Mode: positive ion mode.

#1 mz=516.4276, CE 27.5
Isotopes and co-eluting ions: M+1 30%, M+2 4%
57.0708	56	C4H9+
67.0551	6	C5H7+
69.0707	2
71.0864	11	C5H11+
73.0293	3
80.9488	2
81.0707	14	C6H9+
83.0863	3
85.1019	7	C6H13+
90.9773	13
95.0863	17	C7H11+
96.9642	10
97.1018	2
107.9674	9
109.1018	14	C8H13+
115.0217	3
123.0811	2
127.1123	58	C8H15O+
137.1330	4
143.0166	9
144.0199	4
145.1228	18	C8H17O2+
155.1434	18	C10H19O+
158.9645	13
173.1540	7	C10H21O2+
175.9553	2
187.1699	3
205.1802	5	C11H25O3+
215.2016	2
226.9521	10
233.2118	2
243.9418	3
327.2538	58	C19H35O4+
355.2851	100	C21H39O4+
481.3863	2
Assignment: Ion C29H58NO6+, likely [M+NH4]+ of C29H54O6; structure open. Estimated probability 0.98. Retention 13.8 min.

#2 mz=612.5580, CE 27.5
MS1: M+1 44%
57.0708	27	C4H9+
67.0551	12	C5H7+
69.0708	14	C5H9+
71.0864	24	C5H11+
81.0706	26	C6H9+
83.0863	25	C6H11+
85.1019	20	C6H13+
89.0605	9
90.9774	4
91.0581	8
95.0862	32	C7H11+
96.9622	10
96.9656	7
97.1018	21	C7H13+
99.1175	5	C7H15+
107.0861	5	C8H11+
109.1017	23	C8H13+
111.1174	10	C8H15+
121.1015	11
123.1172	13
133.1049	5
135.1175	10
137.1329	8
149.1330	5
239.0955	5
239.2377	5	C16H31O+
247.2421	6
265.2535	10	C18H33O+
299.0630	4
311.2587	6
313.2744	100	C19H37O3+
339.2900	86	C21H39O3+
341.3065	4
355.0719	4
357.0681	5
577.5207	62	C37H69O4+ loss of H2O + NH3
Assignment: [M+NH4]+ of DG 16:0_18:1, C37H70O5 (rule-based lipid annotation). Retention 13.9 min.

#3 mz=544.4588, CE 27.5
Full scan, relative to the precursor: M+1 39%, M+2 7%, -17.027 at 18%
57.0708	34	C4H9+
67.0550	9	C5H7+
71.0864	23	C5H11+
81.0707	20	C6H9+
83.0862	5	C6H11+
85.0844	3
85.1020	15	C6H13+
89.0605	4
95.0863	19	C7H11+
96.9633	20
109.1018	11	C8H13+
120.0038	3
123.1173	3
127.1123	30	C8H15O+
137.1329	8
138.8752	2
145.1225	13	C8H17O2+
155.1434	38	C10H19O+
158.9645	3
164.9209	3
173.1544	10	C10H21O2+
185.1620	2
187.0970	2
187.1706	3
205.1809	3
207.9827	3
228.9743	5
233.2116	6	C13H29O3+
269.2480	3
283.2639	4	C18H35O2+
339.2911	2
343.1317	2
355.2852	100	C21H39O4+
383.3166	46	C23H43O4+
438.4488	2
544.4623	3	C31H62NO6+ precursor
Assignment: Ion C31H62NO6+, likely [M+NH4]+ of C31H58O6; structure open. Class: Glycerolipids. Estimated probability 0.97. Retention 13.8 min.

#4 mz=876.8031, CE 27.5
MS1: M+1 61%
67.0537	3
67.0557	12
69.0693	3
69.0714	15
71.0870	13
81.0687	4
81.0714	25
83.0843	4
83.0870	23
85.1027	9
93.0714	4
95.0836	4
95.0870	32	C7H11+
97.0992	2
97.1027	18	C7H13+
107.0870	5	C8H11+
109.1027	20	C8H13+
111.1183	9	C8H15+
121.1027	15
123.1183	10
125.1339	2
135.1183	14
137.1339	6
149.1340	8
151.1497	5	C11H19+
163.1498	3
165.1644	3
239.2375	5	C16H31O+
247.2427	7	C18H31+
265.2533	23	C18H33O+
313.2747	3
339.2905	3
575.5052	3
576.5093	3
577.5207	100	C37H69O4+
603.5361	51	C39H71O4+
Assignment: Lipid: TG 52:2 (C55H102O6, [M+NH4]+). Retention 13.9 min.

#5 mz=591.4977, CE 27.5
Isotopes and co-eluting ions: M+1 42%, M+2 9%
55.0551	2	C4H7+
57.0708	9	C4H9+
67.0550	7	C5H7+
69.0707	9	C5H9+
71.0864	10	C5H11+
81.0707	14	C6H9+
83.0863	11	C6H11+
85.1020	6	C6H13+
95.0862	15	C7H11+
96.9639	6
97.1018	6	C7H13+
109.1018	8	C8H13+
121.1017	6
123.1173	5
135.1172	5
137.1326	2
139.1122	2	C9H15O+
149.1328	3
164.9217	2
167.0558	3
177.9888	2
279.2338	2	C18H31O2+
299.1406	2
304.6742	2
305.7254	2
307.0406	2
308.2960	5
309.3272	3
310.3111	4
313.2746	12	C19H37O3+
327.3369	3
335.2573	3	C19H36NaO3+
371.1659	2
384.0659	2
520.0629	2
591.4972	100	C35H68NaO5+ precursor
Assignment: Composition C35H68NaO5+; not identified further. Estimated probability 0.94. Retention 13.8 min.

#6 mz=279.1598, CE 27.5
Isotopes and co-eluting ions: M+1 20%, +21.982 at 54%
57.0708	17	C4H9+
67.0551	4
69.0707	2
71.0864	5	C5H11+
80.9486	15
81.0706	7	C6H9+
83.0862	2
87.0448	4
93.0705	3
95.0862	7	C7H11+
101.0603	5	C5H9O2+
107.0860	3
109.1017	3
121.1017	4
135.0809	2
135.1172	3
149.0238	100	C8H5O3+
149.0965	2
167.0342	8	C8H7O4+
191.0707	16	C11H11O3+ loss of C5H12O
209.0813	24	C11H13O4+ loss of C5H10
Assignment: Ion C16H23O4+, likely [M+H]+ of C16H22O4; structure open. Estimated probability 0.97. Retention 13.8 min.
Possible structures for C16H22O4 [M+H]+ (probability): 2-O-pentan-2-yl 1-O-propyl benzene-1,2-dicarboxylate, CCCOC(=O)c1ccccc1C(=O)OC(C)CCC (6%) | Dibutyl phthalate, CCCCOC(=O)c1ccccc1C(=O)OCCCC (4%) | Diisobutyl phthalate, CC(C)COC(=O)c1ccccc1C(=O)OCC(C)C (3%) | not listed (87%)

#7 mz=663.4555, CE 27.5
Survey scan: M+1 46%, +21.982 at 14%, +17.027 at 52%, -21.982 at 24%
55.0297	5
57.0708	4
383.1412	5
439.2045	29	C26H32O4P+
495.2672	100	C30H40O4P+
499.2628	3
551.3300	35	C34H48O4P+
555.3248	13
607.3926	7	C38H56O4P+ loss of C4H8
611.3869	5
Assignment: C42H63O4P, seen as [M+H]+. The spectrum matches Tris(2,4-di-tert-butylphenyl)phosphate, CC(C)(C)c1ccc(OP(=O)(Oc2ccc(C(C)(C)C)cc2C(C)(C)C)Oc2ccc(C(C)(C)C)cc2C(C)(C)C)c(C(C)(C)C)c1 (MSI level 2). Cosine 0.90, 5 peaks. Retention 13.9 min.

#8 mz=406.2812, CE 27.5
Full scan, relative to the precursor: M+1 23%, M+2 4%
65.0680	8
80.9486	14
89.0546	9
96.9638	33
99.0249	10
107.9674	15
129.0186	71	C5H5O4+
135.0033	16
164.9209	16
185.0813	100	C9H13O4+
212.1187	29
245.1389	23	C12H21O5+
272.3218	10
397.4208	9
Assignment: Ion C20H40NO7+, likely [M+NH4]+ of C20H36O7; structure open. Estimated probability 0.94. Retention 13.9 min.
Possible structures for C20H36O7 [M+NH4]+ (probability): CCCCCCOC(=O)C(O)(CC(=O)OCCCC)CC(=O)OCCCC (20%) | CCCCCCOC(=O)CC(O)(CC(=O)OCCCC)C(=O)OCCCC (in silico) (12%) | not listed (68%)

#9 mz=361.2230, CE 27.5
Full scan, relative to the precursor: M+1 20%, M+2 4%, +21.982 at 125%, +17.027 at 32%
57.0708	3	C4H9+ (*CCCC)
129.0187	100	C5H5O4+
147.0292	2
157.0135	7	C6H5O5+
164.9208	2
185.0813	43	C9H13O4+
189.0763	4
245.1389	6
Assignment: Tributyl citrate, C18H32O7, [M+H]+, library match (level 2). SMILES CCCCOC(=O)CC(O)(CC(=O)OCCCC)C(=O)OCCCC. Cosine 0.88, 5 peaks. Retention 13.9 min.

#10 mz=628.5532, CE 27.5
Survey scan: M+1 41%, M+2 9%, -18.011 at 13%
57.0708	33	C4H9+
67.0551	7	C5H7+
69.0707	8	C5H9+
71.0864	38	C5H11+
81.0707	17	C6H9+
83.0863	14	C6H11+
85.1019	16	C6H13+
89.0604	7
95.0862	29	C7H11+
97.1019	9	C7H13+
99.0811	21	C6H11O+
109.1017	23	C8H13+
111.1174	5	C8H15+
117.0915	8	C6H13O2+
123.1174	9
127.1122	13	C8H15O+
133.0862	4
137.1329	6
145.1229	4
155.1435	4	C10H19O+
183.1749	4	C12H23O+
211.2063	5	C14H27O+
239.2375	3
250.2535	10	C17H32N+
262.2535	100	C18H32N+
264.2691	3
280.2642	17	C18H34NO+
288.9224	3
313.2741	13
327.2538	8	C19H35O4+
355.2851	33	C21H39O4+
383.3164	36	C23H43O4+
411.3480	20	C25H47O4+
439.3794	9	C27H51O4+
467.4103	14
495.4424	25	C31H59O4+
Assignment: Composition C37H74NO6+; not identified further. Estimated probability 0.92. Retention 13.9 min.

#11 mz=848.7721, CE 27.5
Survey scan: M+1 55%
67.0551	26	C5H7+
69.0707	26	C5H9+
71.0863	25	C5H11+
79.0550	4	C6H7+
81.0706	43	C6H9+
83.0863	34	C6H11+
85.1019	19	C6H13+
93.0705	7	C7H9+
95.0862	53	C7H11+
96.9649	9
97.1018	29	C7H13+
107.0861	5	C8H11+
109.1018	31	C8H13+
111.1175	16	C8H15+
121.1017	25
123.1173	20
125.1330	4
135.1173	23
137.1328	12
149.1328	11
151.1486	5	C11H19+
153.1280	4
163.1487	5	C12H19+
165.1643	5	C12H21+
211.2063	4
219.2115	4	C16H27+
237.2221	9	C16H29O+
239.2376	7	C16H31O+
247.2425	8	C18H31+
265.2532	19	C18H33O+
339.2903	5	C21H39O3+
549.4893	100	C35H65O4+
551.5044	8
575.5049	67	C37H67O4+
577.5204	44	C37H69O4+
603.5360	22	C39H71O4+
Assignment: triacylglycerol; TG 50:2; C53H98O6; [M+NH4]+. Retention 13.8 min.

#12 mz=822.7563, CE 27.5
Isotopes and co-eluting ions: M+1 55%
57.0708	38	C4H9+
61.0543	5
66.0828	11
67.0551	13	C5H7+
69.0707	27	C5H9+
71.0864	49	C5H11+
81.0707	36	C6H9+
83.0863	32	C6H11+
85.1019	26	C6H13+
93.0705	5	C7H9+
95.0862	63	C7H11+
96.9626	4
96.9655	4
97.1018	26	C7H13+
99.0810	3
107.0861	4	C8H11+
109.1017	41	C8H13+
111.1175	12	C8H15+
121.1017	13
123.1173	27
135.1172	18
137.1329	11
149.1329	7
151.1487	5	C11H19+
163.1485	4	C12H19+
211.2060	11	C14H27O+
229.2167	4
237.2220	4
239.2376	9	C16H31O+
265.2534	14	C18H33O+
521.4565	5
523.4734	82	C33H63O4+
523.5130	4
549.4891	100	C35H65O4+
551.5044	12
577.5204	57	C37H69O4+
Assignment: Level 3: TG 48:1 | C51H96O6 | [M+NH4]+. Retention 13.9 min.

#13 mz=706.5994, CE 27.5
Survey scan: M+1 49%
57.0708	27	C4H9+
67.0551	59	C5H7+
69.0708	37	C5H9+
71.0864	54	C5H11+
79.0550	14	C6H7+
81.0707	93	C6H9+
83.0862	47	C6H11+
85.1019	15	C6H13+
93.0706	29	C7H9+
95.0862	84	C7H11+
97.1019	31	C7H13+
99.0811	46	C6H11O+
107.0861	27	C8H11+
109.1017	46	C8H13+
117.0915	14	C6H13O2+
119.0859	12	C9H11+
121.1017	49
123.1173	30
133.1017	12	C10H13+
135.1173	71
137.1331	19
149.1330	16
155.1435	15	C10H19O+
163.1485	22	C12H19+
209.1904	13	C14H25O+
219.2116	12	C16H27+
237.2220	21	C16H29O+
263.2378	14	C18H31O+
409.3321	100	C25H45O4+
435.3484	95	C27H47O4+
463.3795	60	C29H51O4+
491.4108	47	C31H55O4+
517.4269	28	C33H57O4+
519.4417	27
545.4570	14
573.4901	42	C37H65O4+
Assignment: Level 3: TG 40:3 | C43H76O6 | [M+NH4]+. Retention 13.8 min.

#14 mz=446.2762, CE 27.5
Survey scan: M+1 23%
55.0551	21	C4H7+
71.0499	14	C4H7O+
81.0706	6	C6H9+
83.0500	5	C5H7O+
83.0862	61	C6H11+
89.0604	9	C4H9O2+
95.0863	4	C7H11+
96.9621	7
96.9652	7
101.0604	21	C5H9O2+
101.0966	5	C6H13O+
106.9511	4
111.0446	35	C6H7O2+
129.0551	100	C6H9O3+
135.1172	6
141.0913	15	C8H13O2+
147.0656	88	C6H11O4+
164.9207	6
171.1019	20	C9H15O3+
175.1125	5	C12H15O+
183.1021	41	C10H15O3+
189.1128	7	C9H17O4+
201.1127	62	C10H17O4+
211.1333	60	C12H19O3+
224.8766	6
229.1440	71	C12H21O4+
271.1910	15	C15H27O4+
283.1911	22	C16H27O4+
283.2639	4	C18H35O2+
285.2434	5	C17H33O3+
289.2019	12	C15H29O5+
313.2732	7
339.1807	11
357.1926	8	C18H29O7+ loss of C4H11NO
411.2390	7	C22H35O7+ loss of H2O + NH3
429.2497	14	C22H37O8+ loss of NH3
Assignment: Ion C22H40NO8+, likely [M+NH4]+ of C22H36O8; structure open. Estimated probability 0.92. Retention 13.8 min.
Possible structures for C22H36O8 [M+NH4]+ (probability): O=C1CCCCC(=O)OCCCCOC(=O)CCCCC(=O)OCCCCCCO1 (in silico) (9%) | CC1(C)COC(=O)CCCCC(=O)OCC(C)(C)COC(=O)CCCCC(=O)OC1 (4%) | O=C1CCCCCCC(=O)OCCCCOC(=O)CCCCC(=O)OCCCCO1 (in silico) (3%) | not listed (84%)

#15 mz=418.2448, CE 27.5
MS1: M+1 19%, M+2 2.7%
55.0550	5	C4H7+
80.9487	5
89.0603	4
96.9634	4
101.0606	6	C5H9O2+
111.0446	13	C6H7O2+
129.0551	35	C6H9O3+
133.0863	3
147.0656	26	C6H11O4+
171.1019	7	C9H15O3+
183.1021	25	C10H15O3+
189.1130	3
201.1127	100	C10H17O4+
255.1599	4
261.1705	3
329.1599	7
401.2183	8	C20H33O8+ loss of NH3
Assignment: Composition C20H36NO8+; not identified further. Estimated probability 1.00. Retention 13.9 min.

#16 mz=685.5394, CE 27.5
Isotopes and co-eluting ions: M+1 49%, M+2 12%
57.0708	9	C4H9+
67.0551	7	C5H7+
69.0707	4	C5H9+
71.0864	7	C5H11+
81.0706	11	C6H9+
83.0863	6	C6H11+
85.1020	4	C6H13+
89.0605	5
93.0705	4	C7H9+
95.0862	11	C7H11+
97.1018	4	C7H13+
107.0861	3	C8H11+
109.1017	9	C8H13+
121.1016	6
127.1122	4	C8H15O+
133.0862	6
135.1172	16
183.1747	3	C12H23O+
359.0291	4
360.0299	4
381.3008	9
383.3163	9	C21H44NaO4+
403.2824	5
405.2986	5	C23H42NaO4+
409.3324	6
431.3141	3	C25H44NaO4+
463.3792	10
485.3615	9	C29H50NaO4+
491.4106	11
493.4265	8
513.3928	8	C31H54NaO4+
515.4087	6	C31H56NaO4+
519.4425	6
541.4246	7	C33H58NaO4+
617.5131	7	C37H70NaO5+ loss of C4H4O
685.5390	100	C41H74NaO6+ precursor
Assignment: Ion C41H74NaO6+, likely [M+Na]+ of C41H74O6; structure open. Estimated probability 0.92. Retention 13.8 min.

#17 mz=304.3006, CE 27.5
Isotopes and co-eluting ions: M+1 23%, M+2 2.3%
58.0660	6	C3H8N+
59.0500	1
69.0707	1
82.0659	1
82.9456	2
85.0654	1
90.9774	1
91.0549	27	C7H7+
96.9643	4
111.1174	2	C8H15+
178.1418	1
182.1181	12
212.2378	24	C14H30N+ loss of C7H8
304.3006	100	C21H38N+ precursor
Assignment: Benzododecinium, CCCCCCCCCCCC[N+](C)(C)Cc1ccccc1 or a close isomer (C21H38N, [M]+). Estimated probability 0.99. Retention 13.9 min.
Possible structures for C21H38N [M]+ (probability): Benzododecinium, CCCCCCCCCCCC[N+](C)(C)Cc1ccccc1 (99%) | not listed (1%)

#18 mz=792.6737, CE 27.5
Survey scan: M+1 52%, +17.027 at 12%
55.0551	4
57.0708	7	C4H9+
67.0551	26	C5H7+
69.0707	11	C5H9+
71.0500	3
71.0864	6	C5H11+
81.0707	18	C6H9+
83.0863	21	C6H11+
85.1019	4
93.0705	5	C7H9+
95.0862	27	C7H11+
96.9642	4
97.1019	15	C7H13+
107.0861	4	C8H11+
109.1018	55	C8H13+
111.0809	3
111.1174	8	C8H15+
119.0861	5	C9H11+
121.1017	14
123.1173	8
135.1173	16
137.0966	4
149.1329	8
151.1485	3
155.1073	5	C9H15O2+
163.1482	4
173.1177	20	C9H17O3+
229.1444	3
247.2428	5	C18H31+
265.2534	18	C18H33O+
339.2900	4
493.3904	100	C30H53O5+
493.4238	4
519.4056	3
575.5045	4
603.5360	33	C39H71O4+
Assignment: Best ion formula, uncertain: C48H90NO7+. Retention 13.9 min.

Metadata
Source: Homo sapiens
Mass spectrometer: Thermo Q Exactive Orbitrap
Sample: clinical group: healthy; extract: hexane phase (neutral lipids); material: adipose tissue; sample source: Abdominal WAT; extraction phase: HEX; chromatography: Reversed phase; Thermo Accucore C18 (150 x 2.1mm,2.6um)
Dataset: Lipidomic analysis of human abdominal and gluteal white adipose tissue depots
